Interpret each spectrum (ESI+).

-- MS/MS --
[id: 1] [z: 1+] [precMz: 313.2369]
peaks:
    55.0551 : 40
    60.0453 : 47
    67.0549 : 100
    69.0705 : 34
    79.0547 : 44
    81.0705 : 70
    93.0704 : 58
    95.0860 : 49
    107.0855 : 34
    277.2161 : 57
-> The ion is C18H33O4+. (p = 1.00). Energy setting: 27.5.
Peak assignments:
  m/z 55.0551 C4H7+
  m/z 67.0549 C5H7+
  m/z 69.0705 C5H9+
  m/z 79.0547 C6H7+
  m/z 81.0705 C6H9+
  m/z 93.0704 C7H9+
  m/z 95.0860 C7H11+
  m/z 107.0855 C8H11+
  m/z 277.2161 C18H29O2+ loss of 2 H2O

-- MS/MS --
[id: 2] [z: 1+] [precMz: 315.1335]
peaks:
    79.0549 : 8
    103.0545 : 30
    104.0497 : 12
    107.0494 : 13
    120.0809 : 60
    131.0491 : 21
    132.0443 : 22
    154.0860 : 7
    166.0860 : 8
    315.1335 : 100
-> Likely formula C17H18N2O4 ([M+H]+, ion C17H19N2O4+). (p = 0.85). Energy setting: 27.5.
Peak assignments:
  m/z 79.0549 C6H7+
  m/z 103.0545 C8H7+
  m/z 104.0497 C7H6N+
  m/z 107.0494 C7H7O+
  m/z 120.0809 C8H10N+
  m/z 131.0491 C9H7O+
  m/z 132.0443 C8H6NO+
  m/z 154.0860 C8H12NO2+
  m/z 166.0860 C9H12NO2+
  m/z 315.1335 C17H19N2O4+ precursor
Candidates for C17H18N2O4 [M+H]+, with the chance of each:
  O=C(O)C1=CC(=CC=NC(Cc2ccccc2)C(=O)O)CCN1, p=28%
  O=C(C=CC1=CC=CNC1O)NC(Cc1ccccc1)C(=O)O (in silico), p=3%
  other, p=69%

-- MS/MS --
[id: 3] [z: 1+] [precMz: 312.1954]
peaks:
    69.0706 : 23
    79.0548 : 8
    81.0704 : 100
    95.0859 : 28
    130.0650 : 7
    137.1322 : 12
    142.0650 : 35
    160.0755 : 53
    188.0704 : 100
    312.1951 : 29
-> Likely formula C20H25NO2 ([M+H]+, ion C20H26NO2+). (p = 0.92). Energy setting: 27.5.
Peak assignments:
  m/z 69.0706 C5H9+
  m/z 79.0548 C6H7+
  m/z 81.0704 C6H9+
  m/z 95.0859 C7H11+
  m/z 130.0650 C9H8N+
  m/z 137.1322 C10H17+
  m/z 142.0650 C10H8N+
  m/z 160.0755 C10H10NO+
  m/z 188.0704 C11H10NO2+
  m/z 312.1951 C20H26NO2+ precursor
Candidates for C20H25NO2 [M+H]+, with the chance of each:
  CC(C)=CCCC(C)=CCOC(=O)Cc1c[nH]c2ccccc12 (in silico), p=9%
  CC(C)=CCCC(C)=CCc1cccc2[nH]cc(CC(=O)O)c12 (in silico), p=6%
  other, p=85%

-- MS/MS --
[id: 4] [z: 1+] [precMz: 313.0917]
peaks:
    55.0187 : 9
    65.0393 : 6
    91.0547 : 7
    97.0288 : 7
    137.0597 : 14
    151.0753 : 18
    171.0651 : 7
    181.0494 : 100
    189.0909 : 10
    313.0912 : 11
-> Best ion formula, uncertain: C14H17O8+. (p = 0.76). Energy setting: 27.5.
Peak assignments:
  m/z 55.0187 C3H3O+
  m/z 65.0393 C5H5+
  m/z 91.0547 C7H7+
  m/z 97.0288 C5H5O2+
  m/z 137.0597 C8H9O2+
  m/z 151.0753 C9H11O2+
  m/z 171.0651 C8H11O4+
  m/z 181.0494 C9H9O4+
  m/z 189.0909 C12H13O2+
  m/z 313.0912 C14H17O8+ precursor

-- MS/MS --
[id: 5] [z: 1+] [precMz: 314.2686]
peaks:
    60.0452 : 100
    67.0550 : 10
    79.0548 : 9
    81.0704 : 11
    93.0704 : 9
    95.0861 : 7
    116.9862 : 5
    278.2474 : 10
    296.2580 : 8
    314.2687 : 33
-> Likely formula C18H35NO3 ([M+H]+, ion C18H36NO3+). (p = 0.88). Energy setting: 27.5.
Peak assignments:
  m/z 60.0452 C2H6NO+
  m/z 67.0550 C5H7+
  m/z 79.0548 C6H7+
  m/z 81.0704 C6H9+
  m/z 93.0704 C7H9+
  m/z 95.0861 C7H11+
  m/z 278.2474 C18H32NO+ loss of 2 H2O
  m/z 296.2580 C18H34NO2+ loss of H2O
  m/z 314.2687 C18H36NO3+ precursor
Candidates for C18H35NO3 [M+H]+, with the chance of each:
  12-[5-hydroxy-6-(hydroxymethyl)piperidin-2-yl]dodecan-6-one, CCCCCC(=O)CCCCCCC1CCC(O)C(CO)N1, p=15%
  Prosopinine, CCC(=O)CCCCCCCCCC1CCC(O)C(CO)N1, p=4%
  other, p=81%

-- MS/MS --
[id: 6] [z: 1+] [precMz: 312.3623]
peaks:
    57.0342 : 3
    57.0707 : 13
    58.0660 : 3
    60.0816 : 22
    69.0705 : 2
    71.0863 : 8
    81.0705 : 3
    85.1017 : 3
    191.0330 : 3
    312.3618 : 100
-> The ion is C21H46N+. (p = 0.99). Energy setting: 27.5.
Peak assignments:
  m/z 57.0707 C4H9+
  m/z 58.0660 C3H8N+
  m/z 60.0816 C3H10N+
  m/z 69.0705 C5H9+
  m/z 71.0863 C5H11+
  m/z 85.1017 C6H13+
  m/z 312.3618 C21H46N+ precursor
Candidates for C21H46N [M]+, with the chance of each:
  trimethyl(octadecyl)azanium, CCCCCCCCCCCCCCCCCC[N+](C)(C)C, p=33%
  other, p=67%

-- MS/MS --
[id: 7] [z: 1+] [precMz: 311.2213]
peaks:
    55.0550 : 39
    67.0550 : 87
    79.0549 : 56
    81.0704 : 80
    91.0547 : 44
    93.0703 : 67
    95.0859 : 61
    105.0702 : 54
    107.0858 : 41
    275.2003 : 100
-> The ion is C18H31O4+. (p = 1.00). Energy setting: 27.5.
Peak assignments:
  m/z 55.0550 C4H7+
  m/z 67.0550 C5H7+
  m/z 79.0549 C6H7+
  m/z 81.0704 C6H9+
  m/z 91.0547 C7H7+
  m/z 93.0703 C7H9+
  m/z 95.0859 C7H11+
  m/z 105.0702 C8H9+
  m/z 107.0858 C8H11+
  m/z 275.2003 C18H27O2+ loss of 2 H2O

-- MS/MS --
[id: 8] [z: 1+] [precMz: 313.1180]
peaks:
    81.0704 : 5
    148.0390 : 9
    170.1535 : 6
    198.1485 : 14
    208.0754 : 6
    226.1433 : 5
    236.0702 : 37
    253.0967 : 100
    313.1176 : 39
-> The ion is C17H17N2O4+. (p = 0.98). Energy setting: 27.5.
Peak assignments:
  m/z 81.0704 C6H9+
  m/z 148.0390 C8H6NO2+
  m/z 208.0754 C14H10NO+
  m/z 236.0702 C15H10NO2+ loss of C2H7NO2
  m/z 253.0967 C15H13N2O2+ loss of C2H4O2
  m/z 313.1176 C17H17N2O4+ precursor

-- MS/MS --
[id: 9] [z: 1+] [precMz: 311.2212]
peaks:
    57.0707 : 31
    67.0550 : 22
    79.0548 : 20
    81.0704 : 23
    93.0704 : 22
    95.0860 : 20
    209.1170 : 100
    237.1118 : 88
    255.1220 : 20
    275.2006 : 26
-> The ion is C18H31O4+. (p = 0.99). Energy setting: 27.5.
Peak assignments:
  m/z 57.0707 C4H9+
  m/z 67.0550 C5H7+
  m/z 79.0548 C6H7+
  m/z 81.0704 C6H9+
  m/z 93.0704 C7H9+
  m/z 95.0860 C7H11+
  m/z 209.1170 C12H17O3+
  m/z 275.2006 C18H27O2+ loss of 2 H2O

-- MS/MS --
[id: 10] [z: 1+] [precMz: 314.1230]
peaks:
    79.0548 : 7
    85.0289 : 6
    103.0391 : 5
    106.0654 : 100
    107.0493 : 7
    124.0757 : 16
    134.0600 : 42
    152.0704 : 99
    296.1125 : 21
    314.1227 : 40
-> The ion is C14H20NO7+. (p = 1.00). Energy setting: 27.5.
Peak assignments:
  m/z 79.0548 C6H7+
  m/z 85.0289 C4H5O2+
  m/z 103.0391 C4H7O3+
  m/z 106.0654 C7H8N+
  m/z 107.0493 C7H7O+
  m/z 124.0757 C7H10NO+
  m/z 134.0600 C8H8NO+
  m/z 152.0704 C8H10NO2+
  m/z 296.1125 C14H18NO6+ loss of H2O
  m/z 314.1227 C14H20NO7+ precursor

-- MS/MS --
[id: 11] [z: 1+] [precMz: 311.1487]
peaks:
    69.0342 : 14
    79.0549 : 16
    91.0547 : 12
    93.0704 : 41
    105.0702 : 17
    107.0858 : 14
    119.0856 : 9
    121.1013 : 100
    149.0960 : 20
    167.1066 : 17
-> The ion is C16H23O6+. (p = 1.00). Energy setting: 27.5.
Peak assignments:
  m/z 69.0342 C4H5O+
  m/z 79.0549 C6H7+
  m/z 91.0547 C7H7+
  m/z 93.0704 C7H9+
  m/z 105.0702 C8H9+
  m/z 107.0858 C8H11+
  m/z 119.0856 C9H11+
  m/z 121.1013 C9H13+
  m/z 149.0960 C10H13O+
  m/z 167.1066 C10H15O2+

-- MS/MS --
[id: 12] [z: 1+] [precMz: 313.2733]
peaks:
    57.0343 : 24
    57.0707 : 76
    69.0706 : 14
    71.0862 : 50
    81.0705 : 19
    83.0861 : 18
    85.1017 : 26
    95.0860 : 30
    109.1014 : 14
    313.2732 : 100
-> The ion is C19H37O3+. (p = 1.00). Energy setting: 27.5.
Peak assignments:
  m/z 57.0343 C3H5O+
  m/z 57.0707 C4H9+
  m/z 69.0706 C5H9+
  m/z 71.0862 C5H11+
  m/z 81.0705 C6H9+
  m/z 83.0861 C6H11+
  m/z 85.1017 C6H13+
  m/z 95.0860 C7H11+
  m/z 109.1014 C8H13+
  m/z 313.2732 C19H37O3+ precursor

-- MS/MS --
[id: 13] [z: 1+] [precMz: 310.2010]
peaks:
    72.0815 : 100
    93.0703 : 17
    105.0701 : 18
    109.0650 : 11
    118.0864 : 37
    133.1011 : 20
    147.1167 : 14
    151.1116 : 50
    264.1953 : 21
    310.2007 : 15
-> Level 3: related to the [M+H]+ ion of JA-L-Ile, CCC=CCC1C(=O)CCC1CC(=O)NC(C(=O)O)C(C)CC, with -CH2 (-14.0157 Da). Formula C17H27NO4, [M+H]+. Most simply one CH2 fewer (demethylated form or lower homolog), position undetermined. Energy setting: 27.5.
Peak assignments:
  m/z 72.0815 C4H10N+
  m/z 93.0703 C7H9+
  m/z 105.0701 C8H9+
  m/z 109.0650 C7H9O+
  m/z 118.0864 C5H12NO2+
  m/z 133.1011 C10H13+
  m/z 147.1167 C11H15+
  m/z 151.1116 C10H15O+
  m/z 264.1953 C16H26NO2+ loss of CH2O2
  m/z 310.2007 C17H28NO4+ precursor

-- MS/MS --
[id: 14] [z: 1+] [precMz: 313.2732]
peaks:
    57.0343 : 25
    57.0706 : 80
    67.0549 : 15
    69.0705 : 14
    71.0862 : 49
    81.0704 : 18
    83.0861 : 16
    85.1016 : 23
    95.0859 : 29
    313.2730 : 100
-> The ion is C19H37O3+. (p = 1.00). Energy setting: 27.5.
Peak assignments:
  m/z 57.0343 C3H5O+
  m/z 57.0706 C4H9+
  m/z 67.0549 C5H7+
  m/z 69.0705 C5H9+
  m/z 71.0862 C5H11+
  m/z 81.0704 C6H9+
  m/z 83.0861 C6H11+
  m/z 85.1016 C6H13+
  m/z 95.0859 C7H11+
  m/z 313.2730 C19H37O3+ precursor

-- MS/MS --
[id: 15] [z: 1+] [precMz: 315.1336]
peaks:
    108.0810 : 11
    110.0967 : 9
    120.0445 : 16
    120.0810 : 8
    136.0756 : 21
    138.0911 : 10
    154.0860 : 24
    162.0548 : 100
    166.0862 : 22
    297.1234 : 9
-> Likely formula C17H18N2O4 ([M+H]+, ion C17H19N2O4+). (p = 0.86). Energy setting: 27.5.
Peak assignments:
  m/z 108.0810 C7H10N+
  m/z 110.0967 C7H12N+
  m/z 120.0445 C7H6NO+
  m/z 120.0810 C8H10N+
  m/z 136.0756 C8H10NO+
  m/z 138.0911 C8H12NO+
  m/z 154.0860 C8H12NO2+
  m/z 162.0548 C9H8NO2+
  m/z 166.0862 C9H12NO2+
  m/z 297.1234 C17H17N2O3+ loss of H2O

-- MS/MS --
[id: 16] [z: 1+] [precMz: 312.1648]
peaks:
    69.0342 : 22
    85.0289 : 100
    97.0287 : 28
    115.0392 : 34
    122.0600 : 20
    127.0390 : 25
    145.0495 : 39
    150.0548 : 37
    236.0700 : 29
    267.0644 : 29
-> The ion is C12H26NO8+. (p = 0.99). Energy setting: 27.5.
Peak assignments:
  m/z 69.0342 C4H5O+
  m/z 85.0289 C4H5O2+
  m/z 97.0287 C5H5O2+
  m/z 115.0392 C5H7O3+
  m/z 127.0390 C6H7O3+
  m/z 145.0495 C6H9O4+
  m/z 150.0548 C8H8NO2+

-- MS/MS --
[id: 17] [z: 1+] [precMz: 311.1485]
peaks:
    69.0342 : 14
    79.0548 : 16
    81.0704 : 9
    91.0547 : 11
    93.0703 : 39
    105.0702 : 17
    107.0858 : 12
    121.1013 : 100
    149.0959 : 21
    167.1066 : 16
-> The ion is C16H23O6+. (p = 1.00). Energy setting: 27.5.
Peak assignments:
  m/z 69.0342 C4H5O+
  m/z 79.0548 C6H7+
  m/z 81.0704 C6H9+
  m/z 91.0547 C7H7+
  m/z 93.0703 C7H9+
  m/z 105.0702 C8H9+
  m/z 107.0858 C8H11+
  m/z 121.1013 C9H13+
  m/z 149.0959 C10H13O+
  m/z 167.1066 C10H15O2+

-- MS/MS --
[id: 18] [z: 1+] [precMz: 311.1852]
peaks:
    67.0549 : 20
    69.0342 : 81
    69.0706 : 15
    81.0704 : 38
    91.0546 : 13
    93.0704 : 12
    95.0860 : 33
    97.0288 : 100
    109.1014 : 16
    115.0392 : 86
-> The ion is C17H27O5+. (p = 0.99). Energy setting: 27.5.
Peak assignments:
  m/z 67.0549 C5H7+
  m/z 69.0342 C4H5O+
  m/z 69.0706 C5H9+
  m/z 81.0704 C6H9+
  m/z 91.0546 C7H7+
  m/z 93.0704 C7H9+
  m/z 95.0860 C7H11+
  m/z 97.0288 C5H5O2+
  m/z 109.1014 C8H13+
  m/z 115.0392 C5H7O3+

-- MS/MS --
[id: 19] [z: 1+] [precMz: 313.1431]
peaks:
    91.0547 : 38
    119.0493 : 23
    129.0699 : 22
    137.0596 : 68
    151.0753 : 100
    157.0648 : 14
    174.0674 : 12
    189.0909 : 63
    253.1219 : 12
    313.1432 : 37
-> Level 3: related to the [M+H-H2O]+ ion of 1-(4-hydroxy-3-methoxyphenyl)-6-methoxy-2,3-dimethyl-3,4-dihydro-1H-naphthalene-2,7-diol, COc1cc(C2c3cc(O)c(OC)cc3CC(C)C2(C)O)ccc1O, with -CH2 (-14.0157 Da). Ion formula C19H21O4+. The scaffold is a hypothesis. Energy setting: 27.5.
Peak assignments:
  m/z 91.0547 C7H7+
  m/z 119.0493 C8H7O+
  m/z 129.0699 C10H9+
  m/z 137.0596 C8H9O2+
  m/z 151.0753 C9H11O2+
  m/z 157.0648 C11H9O+
  m/z 174.0674 C11H10O2+•
  m/z 189.0909 C12H13O2+
  m/z 313.1432 C19H21O4+ precursor

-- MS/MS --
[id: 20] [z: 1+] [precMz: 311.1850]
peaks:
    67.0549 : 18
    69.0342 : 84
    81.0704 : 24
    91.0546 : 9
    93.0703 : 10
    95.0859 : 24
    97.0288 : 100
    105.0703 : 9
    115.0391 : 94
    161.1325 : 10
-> The ion is C17H27O5+. (p = 0.99). Energy setting: 27.5.
Peak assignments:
  m/z 67.0549 C5H7+
  m/z 69.0342 C4H5O+
  m/z 81.0704 C6H9+
  m/z 91.0546 C7H7+
  m/z 93.0703 C7H9+
  m/z 95.0859 C7H11+
  m/z 97.0288 C5H5O2+
  m/z 105.0703 C8H9+
  m/z 115.0391 C5H7O3+
  m/z 161.1325 C12H17+

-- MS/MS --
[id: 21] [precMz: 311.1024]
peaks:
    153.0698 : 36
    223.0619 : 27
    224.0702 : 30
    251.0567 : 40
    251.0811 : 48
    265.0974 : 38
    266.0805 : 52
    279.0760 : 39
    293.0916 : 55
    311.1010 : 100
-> Not annotated. Energy setting: 27.5.

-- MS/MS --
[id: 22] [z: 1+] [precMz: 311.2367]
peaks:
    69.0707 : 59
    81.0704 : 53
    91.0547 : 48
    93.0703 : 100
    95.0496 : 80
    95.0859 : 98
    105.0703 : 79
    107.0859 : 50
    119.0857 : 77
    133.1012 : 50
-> The ion is C22H31O+. (p = 0.99). Energy setting: 27.5.
Peak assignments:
  m/z 69.0707 C5H9+
  m/z 81.0704 C6H9+
  m/z 91.0547 C7H7+
  m/z 93.0703 C7H9+
  m/z 95.0496 C6H7O+
  m/z 95.0859 C7H11+
  m/z 105.0703 C8H9+
  m/z 107.0859 C8H11+
  m/z 119.0857 C9H11+
  m/z 133.1012 C10H13+

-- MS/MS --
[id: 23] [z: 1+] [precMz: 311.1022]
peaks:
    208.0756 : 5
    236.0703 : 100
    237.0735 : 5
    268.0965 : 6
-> Best ion formula, uncertain: C17H15N2O4+. (p = 0.59). Energy setting: 27.5.
Peak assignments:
  m/z 208.0756 C14H10NO+
  m/z 236.0703 C15H10NO2+ loss of C2H5NO2
  m/z 268.0965 C16H14NO3+ loss of HNCO

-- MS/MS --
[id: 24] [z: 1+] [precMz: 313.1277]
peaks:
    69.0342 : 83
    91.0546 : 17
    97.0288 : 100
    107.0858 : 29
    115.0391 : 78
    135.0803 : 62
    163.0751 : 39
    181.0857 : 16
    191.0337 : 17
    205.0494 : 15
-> Likely formula C15H20O7 ([M+H]+, ion C15H21O7+). (p = 0.84). Energy setting: 27.5.
Peak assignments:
  m/z 69.0342 C4H5O+
  m/z 91.0546 C7H7+
  m/z 97.0288 C5H5O2+
  m/z 107.0858 C8H11+
  m/z 115.0391 C5H7O3+
  m/z 135.0803 C9H11O+
  m/z 163.0751 C10H11O2+
  m/z 181.0857 C10H13O3+

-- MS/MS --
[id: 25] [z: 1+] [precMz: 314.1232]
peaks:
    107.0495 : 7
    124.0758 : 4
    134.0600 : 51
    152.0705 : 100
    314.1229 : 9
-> The ion is C14H20NO7+. (p = 1.00). Energy setting: 27.5.
Peak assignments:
  m/z 107.0495 C7H7O+
  m/z 124.0758 C7H10NO+
  m/z 134.0600 C8H8NO+
  m/z 152.0705 C8H10NO2+
  m/z 314.1229 C14H20NO7+ precursor

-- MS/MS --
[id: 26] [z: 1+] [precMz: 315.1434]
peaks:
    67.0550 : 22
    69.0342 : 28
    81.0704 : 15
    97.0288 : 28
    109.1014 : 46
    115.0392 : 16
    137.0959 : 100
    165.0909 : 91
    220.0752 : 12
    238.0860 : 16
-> The ion is C15H23O7+. (p = 0.98). Energy setting: 27.5.
Peak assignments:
  m/z 67.0550 C5H7+
  m/z 69.0342 C4H5O+
  m/z 81.0704 C6H9+
  m/z 97.0288 C5H5O2+
  m/z 109.1014 C8H13+
  m/z 115.0392 C5H7O3+
  m/z 137.0959 C9H13O+
  m/z 165.0909 C10H13O2+

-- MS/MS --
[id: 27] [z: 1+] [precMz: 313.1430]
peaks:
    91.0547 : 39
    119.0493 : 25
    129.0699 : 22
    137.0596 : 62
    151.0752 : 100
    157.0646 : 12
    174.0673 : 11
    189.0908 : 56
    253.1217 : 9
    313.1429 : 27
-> Level 3: related to the [M+H-H2O]+ ion of 1-(4-hydroxy-3-methoxyphenyl)-6-methoxy-2,3-dimethyl-3,4-dihydro-1H-naphthalene-2,7-diol, COc1cc(C2c3cc(O)c(OC)cc3CC(C)C2(C)O)ccc1O, with -CH2 (-14.0157 Da). Ion formula C19H21O4+. Treat the relationship as a lead only. Energy setting: 27.5.
Peak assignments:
  m/z 91.0547 C7H7+
  m/z 119.0493 C8H7O+
  m/z 129.0699 C10H9+
  m/z 137.0596 C8H9O2+
  m/z 151.0752 C9H11O2+
  m/z 157.0646 C11H9O+
  m/z 174.0673 C11H10O2+•
  m/z 189.0908 C12H13O2+
  m/z 313.1429 C19H21O4+ precursor

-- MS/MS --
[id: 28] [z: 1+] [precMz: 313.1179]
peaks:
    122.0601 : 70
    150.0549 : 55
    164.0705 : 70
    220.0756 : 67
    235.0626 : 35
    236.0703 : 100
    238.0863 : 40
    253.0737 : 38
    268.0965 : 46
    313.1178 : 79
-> Best ion formula, uncertain: C17H17N2O4+. (p = 0.88). Energy setting: 27.5.
Peak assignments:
  m/z 122.0601 C7H8NO+
  m/z 150.0549 C8H8NO2+
  m/z 164.0705 C9H10NO2+
  m/z 220.0756 C15H10NO+ loss of C2H7NO3
  m/z 235.0626 C15H9NO2+•
  m/z 236.0703 C15H10NO2+ loss of C2H7NO2
  m/z 238.0863 C15H12NO2+ loss of C2H5NO2
  m/z 253.0737 C15H11NO3+•
  m/z 268.0965 C16H14NO3+ loss of CH3NO
  m/z 313.1178 C17H17N2O4+ precursor

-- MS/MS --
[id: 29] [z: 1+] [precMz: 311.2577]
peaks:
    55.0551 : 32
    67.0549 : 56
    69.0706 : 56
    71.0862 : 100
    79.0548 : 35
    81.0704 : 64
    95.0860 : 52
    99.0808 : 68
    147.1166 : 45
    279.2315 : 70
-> The ion is C19H35O3+. (p = 1.00). Energy setting: 27.5.
Peak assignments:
  m/z 55.0551 C4H7+
  m/z 67.0549 C5H7+
  m/z 69.0706 C5H9+
  m/z 71.0862 C5H11+
  m/z 79.0548 C6H7+
  m/z 81.0704 C6H9+
  m/z 95.0860 C7H11+
  m/z 99.0808 C6H11O+
  m/z 147.1166 C11H15+
  m/z 279.2315 C18H31O2+ loss of CH4O

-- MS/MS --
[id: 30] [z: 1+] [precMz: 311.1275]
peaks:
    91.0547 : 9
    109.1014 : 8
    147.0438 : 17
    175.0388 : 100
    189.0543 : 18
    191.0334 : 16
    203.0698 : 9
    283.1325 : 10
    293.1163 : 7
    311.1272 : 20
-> The ion is C19H19O4+. (p = 0.98). Energy setting: 27.5.
Peak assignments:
  m/z 91.0547 C7H7+
  m/z 109.1014 C8H13+
  m/z 147.0438 C9H7O2+
  m/z 175.0388 C10H7O3+
  m/z 189.0543 C11H9O3+
  m/z 191.0334 C10H7O4+
  m/z 203.0698 C12H11O3+
  m/z 283.1325 C18H19O3+ loss of CO
  m/z 293.1163 C19H17O3+ loss of H2O
  m/z 311.1272 C19H19O4+ precursor

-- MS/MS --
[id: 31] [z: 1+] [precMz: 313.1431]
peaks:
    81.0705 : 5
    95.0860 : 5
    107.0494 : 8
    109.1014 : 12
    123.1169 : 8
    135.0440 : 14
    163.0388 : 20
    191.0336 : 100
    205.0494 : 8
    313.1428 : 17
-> The ion is C19H21O4+. (p = 0.99). Energy setting: 27.5.
Peak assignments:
  m/z 81.0705 C6H9+
  m/z 95.0860 C7H11+
  m/z 107.0494 C7H7O+
  m/z 109.1014 C8H13+
  m/z 123.1169 C9H15+
  m/z 135.0440 C8H7O2+
  m/z 163.0388 C9H7O3+
  m/z 191.0336 C10H7O4+
  m/z 205.0494 C11H9O4+
  m/z 313.1428 C19H21O4+ precursor

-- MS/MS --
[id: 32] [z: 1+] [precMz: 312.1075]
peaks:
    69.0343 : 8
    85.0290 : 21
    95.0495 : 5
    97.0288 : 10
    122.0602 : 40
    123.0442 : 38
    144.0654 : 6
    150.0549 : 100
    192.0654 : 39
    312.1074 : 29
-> Likely formula C14H17NO7 ([M+H]+, ion C14H18NO7+). (p = 0.74). Energy setting: 27.5.
Peak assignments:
  m/z 69.0343 C4H5O+
  m/z 85.0290 C4H5O2+
  m/z 95.0495 C6H7O+
  m/z 97.0288 C5H5O2+
  m/z 122.0602 C7H8NO+
  m/z 123.0442 C7H7O2+
  m/z 144.0654 C6H10NO3+
  m/z 150.0549 C8H8NO2+
  m/z 192.0654 C10H10NO3+
  m/z 312.1074 C14H18NO7+ precursor

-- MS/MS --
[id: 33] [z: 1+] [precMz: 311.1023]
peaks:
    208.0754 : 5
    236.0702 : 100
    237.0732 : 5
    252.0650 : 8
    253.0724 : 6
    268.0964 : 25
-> Best ion formula, uncertain: C17H15N2O4+. (p = 0.59). Energy setting: 27.5.
Peak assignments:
  m/z 208.0754 C14H10NO+
  m/z 236.0702 C15H10NO2+ loss of C2H5NO2
  m/z 252.0650 C15H10NO3+ loss of C2H5NO
  m/z 268.0964 C16H14NO3+ loss of HNCO

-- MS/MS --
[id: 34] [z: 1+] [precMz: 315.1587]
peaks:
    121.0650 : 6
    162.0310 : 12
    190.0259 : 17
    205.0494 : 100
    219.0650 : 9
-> The ion is C19H23O4+. Likely class: Coumarins and derivatives. (p = 0.99). Energy setting: 27.5.
Peak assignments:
  m/z 121.0650 C8H9O+
  m/z 162.0310 C9H6O3+•
  m/z 190.0259 C10H6O4+•
  m/z 205.0494 C11H9O4+
  m/z 219.0650 C12H11O4+ loss of C7H12

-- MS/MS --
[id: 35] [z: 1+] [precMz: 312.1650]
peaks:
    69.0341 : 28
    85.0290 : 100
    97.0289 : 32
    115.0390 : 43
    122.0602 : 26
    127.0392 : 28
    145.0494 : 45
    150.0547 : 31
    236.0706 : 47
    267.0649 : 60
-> The ion is C12H26NO8+. (p = 0.99). Energy setting: 27.5.
Peak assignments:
  m/z 69.0341 C4H5O+
  m/z 85.0290 C4H5O2+
  m/z 97.0289 C5H5O2+
  m/z 115.0390 C5H7O3+
  m/z 127.0392 C6H7O3+
  m/z 145.0494 C6H9O4+
  m/z 150.0547 C8H8NO2+

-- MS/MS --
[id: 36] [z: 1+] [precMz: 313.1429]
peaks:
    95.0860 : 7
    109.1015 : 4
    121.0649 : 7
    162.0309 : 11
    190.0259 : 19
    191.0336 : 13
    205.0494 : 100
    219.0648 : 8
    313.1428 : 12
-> The ion is C19H21O4+. (p = 0.99). Energy setting: 27.5.
Peak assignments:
  m/z 95.0860 C7H11+
  m/z 109.1015 C8H13+
  m/z 121.0649 C8H9O+
  m/z 162.0309 C9H6O3+•
  m/z 190.0259 C10H6O4+•
  m/z 191.0336 C10H7O4+
  m/z 205.0494 C11H9O4+
  m/z 219.0648 C12H11O4+ loss of C7H10
  m/z 313.1428 C19H21O4+ precursor

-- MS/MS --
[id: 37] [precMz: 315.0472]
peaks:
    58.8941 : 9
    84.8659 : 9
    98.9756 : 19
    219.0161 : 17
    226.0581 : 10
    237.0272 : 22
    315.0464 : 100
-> No annotation. Energy setting: 27.5.

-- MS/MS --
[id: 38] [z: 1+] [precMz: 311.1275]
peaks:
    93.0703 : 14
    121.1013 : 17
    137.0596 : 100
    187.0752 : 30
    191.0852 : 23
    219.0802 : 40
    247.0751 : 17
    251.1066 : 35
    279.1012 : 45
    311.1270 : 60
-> The ion is C19H19O4+. (p = 1.00). Energy setting: 27.5.
Peak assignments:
  m/z 93.0703 C7H9+
  m/z 121.1013 C9H13+
  m/z 137.0596 C8H9O2+
  m/z 187.0752 C12H11O2+
  m/z 191.0852 C15H11+
  m/z 219.0802 C16H11O+ loss of C3H8O3
  m/z 247.0751 C17H11O2+ loss of C2H8O2
  m/z 251.1066 C17H15O2+ loss of C2H4O2
  m/z 279.1012 C18H15O3+ loss of CH4O
  m/z 311.1270 C19H19O4+ precursor

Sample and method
Study organism: Clematis chinensis
Mass spectrometer: Q Exactive
Dataset: Reference metabolome of Clematis chinensis, several tissues, redundant spectra removed
